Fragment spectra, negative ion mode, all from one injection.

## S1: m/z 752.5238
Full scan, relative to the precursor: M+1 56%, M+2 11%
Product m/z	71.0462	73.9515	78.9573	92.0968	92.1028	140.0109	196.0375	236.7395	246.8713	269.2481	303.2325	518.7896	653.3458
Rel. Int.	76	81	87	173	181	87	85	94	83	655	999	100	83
Head-group and chain ions give phosphatidylethanolamine: PE 17:0_20:4, C42H76NO8P, [M-H]-. Double-bond positions are not determined. RT = 204 s CE 32.5.
Fragment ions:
  303.2325 = C20H31O2-
  269.2481 = C17H33O2-
  196.0375 = C5H11NO5P-
  140.0109 = C2H7NO4P-

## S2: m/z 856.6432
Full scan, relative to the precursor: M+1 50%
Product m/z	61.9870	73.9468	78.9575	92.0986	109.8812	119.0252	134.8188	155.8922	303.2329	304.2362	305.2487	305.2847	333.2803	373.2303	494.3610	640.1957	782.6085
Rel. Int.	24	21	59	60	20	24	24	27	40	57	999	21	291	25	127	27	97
C48H91NO9P-; most likely C46H88NO7P as [M+CH3COO]-. No structure assigned. Class: Glycerophospholipids. Confidence 0.93. RT = 211 s CE 32.5.
Fragment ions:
  494.3610 = C25H53NO6P-

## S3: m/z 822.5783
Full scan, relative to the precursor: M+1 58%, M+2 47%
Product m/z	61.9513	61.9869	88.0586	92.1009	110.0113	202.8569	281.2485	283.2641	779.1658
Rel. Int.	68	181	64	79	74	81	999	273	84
No annotation. RT = 209 s CE 32.5.

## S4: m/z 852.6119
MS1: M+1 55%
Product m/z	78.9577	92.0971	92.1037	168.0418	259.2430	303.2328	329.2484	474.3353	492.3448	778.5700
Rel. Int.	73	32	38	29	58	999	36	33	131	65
C48H87NO9P-; most likely C46H84NO7P as [M+CH3COO]-. No structure assigned. Confidence 0.94. RT = 204 s CE 32.5.
Fragment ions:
  778.5700 = C45H81NO7P- (loss of C3H6O2)
  492.3448 = C25H51NO6P-
  303.2328 = C20H31O2-
  259.2430 = C19H31-

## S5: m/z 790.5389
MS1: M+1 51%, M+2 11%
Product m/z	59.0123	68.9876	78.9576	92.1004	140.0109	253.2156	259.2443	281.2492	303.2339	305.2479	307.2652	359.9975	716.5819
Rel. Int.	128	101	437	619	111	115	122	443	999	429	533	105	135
phosphatidylethanolamine; PE 20:3_20:3; C45H78NO8P; [M-H]-. RT = 205 s CE 32.5.
Fragment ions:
  305.2479 = C20H33O2-
  253.2156 = C16H29O2-
  140.0109 = C2H7NO4P-

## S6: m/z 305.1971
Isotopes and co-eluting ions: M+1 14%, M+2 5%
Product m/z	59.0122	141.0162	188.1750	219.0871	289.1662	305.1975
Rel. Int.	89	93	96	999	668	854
No confident match or formula. RT = 205 s CE 32.5.

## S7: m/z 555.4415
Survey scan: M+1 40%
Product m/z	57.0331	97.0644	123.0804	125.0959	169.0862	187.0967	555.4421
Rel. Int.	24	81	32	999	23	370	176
C36H59O4-; most likely C36H60O4 as [M-H]-. No structure assigned. Class: Steroids and steroid derivatives. Confidence 0.93. RT = 203 s CE 32.5.
Fragment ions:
  555.4421 = C36H59O4- precursor
  187.0967 = C9H15O4-
  125.0959 = C8H13O-
Possible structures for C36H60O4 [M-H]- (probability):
  CC(C)CCCC(C)C1CCC2C3CC=C4CC(OC(=O)CCCCCCCC(=O)O)CCC4(C)C3CCC12C (0.46)
  CCCCCCCCC1CCC2C3CC=C4CC(OC(=O)CCCCCCCC(=O)O)CCC4(C)C3CCC12C (in silico) (0.04)
  other (0.50)

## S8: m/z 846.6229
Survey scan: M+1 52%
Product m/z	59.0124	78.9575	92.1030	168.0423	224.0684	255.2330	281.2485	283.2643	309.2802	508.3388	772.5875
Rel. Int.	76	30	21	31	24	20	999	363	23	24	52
phosphatidylcholine; PC 18:0_18:1; C44H86NO8P; [M+CH3COO]-. RT = 209 s CE 32.5.
Fragment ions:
  281.2485 = C18H33O2-

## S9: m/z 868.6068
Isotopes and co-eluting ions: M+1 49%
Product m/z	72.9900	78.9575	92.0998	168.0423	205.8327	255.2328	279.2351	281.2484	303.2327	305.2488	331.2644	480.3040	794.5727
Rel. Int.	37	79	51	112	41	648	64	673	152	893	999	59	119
Composition C48H87NO10P-; not identified further. Confidence 1.00. RT = 203 s CE 32.5.
Fragment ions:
  303.2327 = C20H31O2-
  281.2484 = C18H33O2-
  255.2328 = C16H31O2-
  168.0423 = C4H11NO4P-

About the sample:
Sample origin: Homo sapiens
MS platform: Thermo Q Exactive Orbitrap
Sample: material: cultured CD34+-derived reticulocytes; method: lipidomics, negative mode; extract: MeOH:MeCN:H2O (5:3:2)
Project: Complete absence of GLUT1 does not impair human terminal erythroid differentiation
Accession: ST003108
